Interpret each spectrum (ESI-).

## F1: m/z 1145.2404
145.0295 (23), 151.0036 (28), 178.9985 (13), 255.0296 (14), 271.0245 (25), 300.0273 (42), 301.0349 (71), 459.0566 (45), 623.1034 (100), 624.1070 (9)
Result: Unassigned. CE 27.5.

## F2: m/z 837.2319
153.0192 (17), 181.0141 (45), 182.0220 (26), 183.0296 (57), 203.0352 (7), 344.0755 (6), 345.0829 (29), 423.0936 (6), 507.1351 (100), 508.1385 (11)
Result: Unknown. CE 27.5.

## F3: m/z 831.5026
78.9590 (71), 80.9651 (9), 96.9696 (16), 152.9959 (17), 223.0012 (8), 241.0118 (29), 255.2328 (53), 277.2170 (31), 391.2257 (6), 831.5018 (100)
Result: [M-H]- of PI 16:0_18:3, C43H77O13P (rule-based lipid annotation). Double-bond positions are not determined. CE 27.5.
Annotated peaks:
- 831.5018 precursor
- 391.2257 C19H36O6P-
- 277.2170 C18H29O2-
- 255.2328 C16H31O2-
- 241.0118 C6H10O8P-
- 223.0012 C6H8O7P-
- 152.9959 C3H6O5P-
- 96.9696 H2O4P-
- 78.9590 O3P-

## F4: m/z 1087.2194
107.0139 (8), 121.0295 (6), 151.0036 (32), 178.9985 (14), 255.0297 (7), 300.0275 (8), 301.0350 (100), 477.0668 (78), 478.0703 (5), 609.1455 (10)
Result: Unknown. CE 27.5.

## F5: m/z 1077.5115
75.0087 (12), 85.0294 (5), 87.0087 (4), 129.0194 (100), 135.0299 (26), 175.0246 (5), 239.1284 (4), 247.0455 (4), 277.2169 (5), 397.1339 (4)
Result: Unassigned. CE 27.5.

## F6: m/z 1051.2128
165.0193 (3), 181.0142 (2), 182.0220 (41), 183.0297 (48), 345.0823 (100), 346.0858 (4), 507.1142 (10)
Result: No annotation. CE 27.5.

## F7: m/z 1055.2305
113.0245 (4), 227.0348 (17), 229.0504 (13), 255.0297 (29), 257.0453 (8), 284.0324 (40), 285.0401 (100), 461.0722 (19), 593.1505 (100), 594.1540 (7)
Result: Unknown. CE 27.5.

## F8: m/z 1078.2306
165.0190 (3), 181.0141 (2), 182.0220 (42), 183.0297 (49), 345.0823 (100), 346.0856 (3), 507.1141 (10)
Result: No confident match or formula. CE 27.5.

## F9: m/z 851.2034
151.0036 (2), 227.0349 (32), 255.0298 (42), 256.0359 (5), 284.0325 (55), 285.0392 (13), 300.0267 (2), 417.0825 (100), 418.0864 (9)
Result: Unassigned. CE 27.5.

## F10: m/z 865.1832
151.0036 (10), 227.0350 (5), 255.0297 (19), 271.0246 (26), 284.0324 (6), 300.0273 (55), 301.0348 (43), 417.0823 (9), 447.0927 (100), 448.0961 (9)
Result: No confident match or formula. CE 27.5.

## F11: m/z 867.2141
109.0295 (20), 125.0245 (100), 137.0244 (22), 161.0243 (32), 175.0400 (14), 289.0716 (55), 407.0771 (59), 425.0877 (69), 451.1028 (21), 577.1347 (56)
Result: Ion C45H39O18-, likely [M-H]- of C45H40O18; structure open. Likely class: Flavonoids. Confidence 0.97. CE 27.5.
Annotated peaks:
- 577.1347 C30H25O12-
- 451.1028 C24H19O9-
- 425.0877 C22H17O9-
- 407.0771 C22H15O8-
- 289.0716 C15H13O6-
- 175.0400 C10H7O3-
- 161.0243 C9H5O3-
- 137.0244 C7H5O3-
- 125.0245 C6H5O3-
- 109.0295 C6H5O2-

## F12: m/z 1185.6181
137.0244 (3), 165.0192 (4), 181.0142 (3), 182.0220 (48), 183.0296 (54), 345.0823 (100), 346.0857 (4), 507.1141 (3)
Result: Unassigned. CE 27.5.

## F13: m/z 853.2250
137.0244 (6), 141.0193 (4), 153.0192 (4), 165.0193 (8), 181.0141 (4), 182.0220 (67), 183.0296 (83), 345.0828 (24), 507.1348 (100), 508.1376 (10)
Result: Unknown. CE 27.5.

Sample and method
Species named by the depositors: Pleuropterus multiflorus
Mass spectrometer: Q Exactive
Project: Reference metabolome of Pleuropterus multiflorus, several tissues, redundant spectra removed
